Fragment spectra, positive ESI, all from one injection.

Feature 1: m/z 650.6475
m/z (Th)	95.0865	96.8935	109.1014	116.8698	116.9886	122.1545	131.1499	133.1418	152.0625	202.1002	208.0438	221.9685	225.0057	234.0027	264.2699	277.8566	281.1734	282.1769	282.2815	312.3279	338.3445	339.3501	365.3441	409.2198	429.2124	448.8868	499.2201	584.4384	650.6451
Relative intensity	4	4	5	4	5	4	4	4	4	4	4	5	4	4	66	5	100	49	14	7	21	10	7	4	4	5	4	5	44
ion	-	-	C8H13+	-	-	-	-	-	-	-	-	-	-	-	C18H34N+	-	-	-	C18H36NO+	C20H42NO+	C22H44NO+	-	C24H45O2+	-	-	-	-	-	precursor
-> Lipid: Cer 18:1;O2/24:0 (C42H83NO3, [M+H]+). It comes off at 25.6 min.

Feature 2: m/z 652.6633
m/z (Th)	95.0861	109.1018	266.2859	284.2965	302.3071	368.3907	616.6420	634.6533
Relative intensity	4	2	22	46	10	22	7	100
ion	C7H11+	C8H13+	C18H36N+	C18H38NO+	C18H40NO2+	C24H50NO+	C42H82NO+ loss of 2 H2O	C42H84NO2+ loss of H2O
-> [M+H]+ of Cer 42:0;O2, C42H85NO3; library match, given at the level the spectrum supports. Belongs to ceramide. It comes off at 25.8 min.

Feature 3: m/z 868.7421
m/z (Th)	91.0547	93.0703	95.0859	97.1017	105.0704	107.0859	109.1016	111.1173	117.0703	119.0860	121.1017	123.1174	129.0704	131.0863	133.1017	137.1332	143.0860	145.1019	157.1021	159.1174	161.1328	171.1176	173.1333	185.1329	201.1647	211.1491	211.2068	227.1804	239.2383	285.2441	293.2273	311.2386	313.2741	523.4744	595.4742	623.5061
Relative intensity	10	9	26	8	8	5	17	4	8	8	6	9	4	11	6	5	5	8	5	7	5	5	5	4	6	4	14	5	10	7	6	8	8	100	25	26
ion	C7H7+	C7H9+	C7H11+	C7H13+	C8H9+	C8H11+	C8H13+	C8H15+	C9H9+	C9H11+	C9H13+	C9H15+	C10H9+	C10H11+	C10H13+	C10H17+	C11H11+	C11H13+	C12H13+	C12H15+	C12H17+	C13H15+	C13H17+	C14H17+	C15H21+	-	C14H27O+	C17H23+	C16H31O+	C17H33O3+	C22H29+	C22H31O+	-	C33H63O4+	C39H63O4+	C41H67O4+
-> [M+NH4]+ of TG 52:6, C55H94O6 (rule-based lipid annotation). It comes off at 27.0 min.

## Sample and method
Source: Homo sapiens
MS platform: LTQ Orbitrap Velos
Material: cells
Strain: HEK293T
Time: 48 h
Treatment: viral protein NSP7 plasmid
Project: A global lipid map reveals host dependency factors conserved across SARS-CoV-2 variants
